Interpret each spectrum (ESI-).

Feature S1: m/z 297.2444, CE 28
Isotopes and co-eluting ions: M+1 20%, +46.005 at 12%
59.0141	7	C2H3O2-
99.0825	3	C6H11O-
217.2457	4
279.1964	5
297.2439	100	C18H33O3- (precursor)
Ion formula C18H33O3-; adduct and structure open. (p = 0.96). RT = 868 s

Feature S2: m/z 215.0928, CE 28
57.0348	22	C3H5O-
59.0140	31	C2H3O2-
60.0414	6
71.0133	10	C3H3O2-
73.0288	9	C3H5O2-
87.0088	13	C3H3O3-
106.9814	19
111.0455	9	C6H7O2-
113.0610	9	C6H9O2-
125.0975	21	C8H13O- (C2H2O4 lost)
129.0953	6
144.0087	9
153.0925	23	C9H13O2- (CH2O3 lost)
153.1288	22
171.1030	54	C9H15O3- (CO2 lost)
197.1176	19
215.0928	100	C10H15O5- (precursor)
Ion formula C10H15O5-; adduct and structure open. (p = 1.00). RT = 868 s

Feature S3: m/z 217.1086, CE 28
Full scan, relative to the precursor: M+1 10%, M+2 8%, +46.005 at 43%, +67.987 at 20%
51.9882	14
57.0349	31	C3H5O-
59.0142	20	C2H3O2-
73.0289	29	C3H5O2-
87.0091	22	C3H3O3-
97.0661	27	C6H9O-
99.0454	14	C5H7O2-
118.0415	14
132.0569	27
171.1020	15	C9H15O3- (CH2O2 lost)
217.1088	100	C10H17O5- (precursor)
Ion formula C10H17O5-; adduct and structure open. (p = 0.99). RT = 872 s

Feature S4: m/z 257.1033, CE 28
57.0348	65	C3H5O-
59.0142	90	C2H3O2-
61.9883	31
80.0638	23
87.0089	80	C3H3O3-
89.0243	30	C3H5O3-
97.0655	29	C6H9O-
99.0459	31	C5H7O2-
103.0407	22	C4H7O3-
137.0606	56	C8H9O2-
153.0926	74	C9H13O2-
155.0717	28	C8H11O3-
157.9553	27
195.1750	53
215.0926	30	C10H15O5- (C2H2O lost)
217.2625	27
239.1644	62
257.1038	100	C12H17O6- (precursor)
Ion formula C12H17O6-; adduct and structure open. (p = 0.99). RT = 873 s

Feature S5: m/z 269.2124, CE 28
57.0349	3	C3H5O-
65.9551	2
179.9373	3
225.1866	4	C14H25O2- (C2H4O lost)
225.2225	4	C15H29O- (CO2 lost)
269.2124	100	C16H29O3- (precursor)
Ion formula C16H29O3-; adduct and structure open. (p = 0.97). RT = 874 s

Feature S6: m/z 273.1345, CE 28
57.0350	12	C3H5O-
59.0141	30	C2H3O2-
87.0088	29	C3H3O3-
87.0454	11	C4H7O2-
97.0659	13	C6H9O-
99.0454	27	C5H7O2-
143.0717	13	C7H11O3-
273.1340	100	C13H21O6- (precursor)
Ion formula C13H21O6-; adduct and structure open. (p = 0.98). RT = 875 s

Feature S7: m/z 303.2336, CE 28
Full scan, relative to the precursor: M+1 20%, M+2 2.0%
57.0347	3	C3H5O-
59.0141	7	C2H3O2-
83.0496	1	C5H7O-
259.2429	11	C19H31- (CO2 lost)
273.1906	1
300.9754	2
303.2339	100	C20H31O2- (precursor)
C20H31O2-; most likely C20H32O2 as [M-H]-. No structure assigned. (p = 0.92). RT = 876 s

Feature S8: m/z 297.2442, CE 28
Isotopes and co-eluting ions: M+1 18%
59.0141	2	C2H3O2-
121.8708	1
128.8999	1
183.9422	1
279.2337	4	C18H31O2- (H2O lost)
297.2440	100	C18H33O3- (precursor)
Ion formula C18H33O3-; adduct and structure open. (p = 1.00). RT = 876 s

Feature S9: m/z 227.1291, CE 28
57.0347	22	C3H5O-
59.0142	13	C2H3O2-
73.0287	17	C3H5O2-
82.9498	9
83.0501	26	C5H7O-
85.0295	11	C4H5O2-
87.0089	20	C3H3O3-
97.0663	20	C6H9O-
112.9862	18
125.0611	17	C7H9O2-
127.0407	16	C6H7O3-
130.9843	18
158.9798	18
165.0923	11	C10H13O2- (C2H6O2 lost)
165.1286	34	C11H17O- (CH2O3 lost)
180.9131	9
183.1029	32	C10H15O3- (C2H4O lost)
183.1224	10
183.1393	62	C11H19O2- (CO2 lost)
199.1343	26	C11H19O3- (CO lost)
209.1177	29	C12H17O3- (H2O lost)
227.1290	100	C12H19O4- (precursor)
Ion formula C12H19O4-; adduct and structure open. (p = 1.00). RT = 877 s

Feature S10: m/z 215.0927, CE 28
57.0348	25	C3H5O-
59.0141	34	C2H3O2-
61.9880	6
71.0133	10	C3H3O2-
73.0288	17	C3H5O2-
83.0133	7	C4H3O2-
87.0091	11	C3H3O3-
97.0661	11	C6H9O-
99.0091	11	C4H3O3-
100.9896	6
111.0457	8	C6H7O2-
113.0614	16	C6H9O2-
119.9803	7
125.0971	16	C8H13O- (C2H2O4 lost)
153.0928	15	C9H13O2- (CH2O3 lost)
153.1288	24
171.1027	42	C9H15O3- (CO2 lost)
197.0818	9	C10H13O4- (H2O lost)
197.1179	35
215.0928	100	C10H15O5- (precursor)
Ion formula C10H15O5-; adduct and structure open. (p = 1.00). RT = 877 s

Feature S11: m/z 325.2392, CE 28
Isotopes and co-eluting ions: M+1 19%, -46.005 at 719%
68.0154	8
279.2334	100	C18H31O2- (CH2O2 lost)
300.9535	13
325.2387	38	C19H33O4- (precursor)
Ion formula C19H33O4-; adduct and structure open. (p = 0.95). RT = 878 s

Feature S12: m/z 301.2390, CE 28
57.0347	8	C3H5O-
59.0140	22	C2H3O2-
87.0088	25	C3H3O3-
103.9881	8
113.0613	7	C6H9O2-
158.8503	7
185.0820	13
216.2517	12
242.0299	8
255.2336	100	C16H31O2- (CH2O2 lost)
257.2269	23
Ion formula C17H33O4-; adduct and structure open. (p = 1.00). RT = 878 s

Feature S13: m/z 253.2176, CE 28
57.0345	5	C3H5O-
59.0138	3	C2H3O2-
61.9883	3
94.0640	3
165.0096	3
209.1541	6	C13H21O2- (C3H8 lost)
217.1868	4
253.2175	100	C16H29O2- (precursor)
Ion formula C16H29O2-; adduct and structure open. (p = 0.97). RT = 879 s

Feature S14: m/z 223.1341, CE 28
71.0495	15	C4H7O-
91.0300	14
109.0409	12
121.0282	12
167.1075	14	C10H15O2- (C3H4O lost)
179.1080	41	C11H15O2- (C2H4O lost)
181.1236	37	C11H17O2- (C2H2O lost)
195.1392	17	C12H19O2- (CO lost)
205.1228	23	C13H17O2- (H2O lost)
223.1349	100	C13H19O3- (precursor)
Ion formula C13H19O3-; adduct and structure open. (p = 1.00). RT = 879 s

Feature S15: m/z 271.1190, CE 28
57.0347	21	C3H5O-
59.0141	63	C2H3O2-
69.9935	14
87.0088	42	C3H3O3-
99.0453	29	C5H7O2-
113.0233	16
113.0613	15	C6H9O2-
158.9753	25
209.1908	19
213.1503	25
217.0589	20
225.2210	24
227.1288	17	C12H19O4- (CO2 lost)
253.1823	18
271.1216	100	C13H19O6- (precursor)
Ion formula C13H19O6-; adduct and structure open. (p = 0.98). RT = 880 s

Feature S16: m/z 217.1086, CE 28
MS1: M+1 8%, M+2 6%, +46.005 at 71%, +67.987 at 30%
57.0348	17	C3H5O-
73.0287	20	C3H5O2-
83.0494	11	C5H7O-
97.0663	18	C6H9O-
159.0670	13	C7H11O4- (C3H6O lost)
171.1025	41	C9H15O3- (CH2O2 lost)
190.2252	9
213.9495	34
217.1084	100	C10H17O5- (precursor)
Ion formula C10H17O5-; adduct and structure open. (p = 0.98). RT = 881 s

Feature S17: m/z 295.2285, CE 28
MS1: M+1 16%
65.9867	1
75.9741	1
146.9773	1
171.1030	2	C9H15O3-
195.1393	3	C12H19O2-
251.2357	2
277.2179	9	C18H29O2- (H2O lost)
290.7231	1
295.2286	100	C18H31O3- (precursor)
Ion formula C18H31O3-; adduct and structure open. (p = 1.00). RT = 881 s

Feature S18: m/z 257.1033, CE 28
57.0346	72	C3H5O-
59.0141	97	C2H3O2-
73.0288	44	C3H5O2-
87.0085	100	C3H3O3-
97.0664	43	C6H9O-
99.0452	53	C5H7O2-
127.0403	28	C6H7O3-
137.0605	36	C8H9O2-
153.0920	88	C9H13O2-
155.0717	30	C8H11O3-
195.1755	38
197.0812	54
214.2657	83
215.0929	34	C10H15O5- (C2H2O lost)
239.1655	55
257.1028	95	C12H17O6- (precursor)
Ion formula C12H17O6-; adduct and structure open. (p = 0.99). RT = 882 s

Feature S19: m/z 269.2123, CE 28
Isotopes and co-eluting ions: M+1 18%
59.0141	2	C2H3O2-
83.0499	1	C5H7O-
97.0660	1	C6H9O-
225.1877	1
225.2221	5	C15H29O- (CO2 lost)
251.1685	1
251.2018	3	C16H27O2- (H2O lost)
255.0719	1
269.2126	100	C16H29O3- (precursor)
Ion formula C16H29O3-; adduct and structure open. (p = 1.00). RT = 883 s

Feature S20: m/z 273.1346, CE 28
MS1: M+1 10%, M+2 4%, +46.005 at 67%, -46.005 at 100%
57.0348	16	C3H5O-
59.0142	35	C2H3O2-
61.9882	12
87.0090	38	C3H3O3-
99.0456	25	C5H7O2-
113.0610	16	C6H9O2-
138.9602	10
213.0776	21	C10H13O5- (C3H8O lost)
216.1703	24
227.1655	15
273.1346	100	C13H21O6- (precursor)
Ion formula C13H21O6-; adduct and structure open. (p = 0.99). RT = 883 s

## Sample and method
Organism: Mus musculus
Mass spectrometer: Thermo Q Exactive HF hybrid Orbitrap
Study design: Lipidomics of liver from wild-type and Cyp2c44 knockout mice on standard chow, testing whether loss of the epoxygenase changes hepatic lipid and fatty acid levels. Liver homogenates were analysed in positive and negative ionisation modes.
Material: liver
Medium: standard chow diet
Study: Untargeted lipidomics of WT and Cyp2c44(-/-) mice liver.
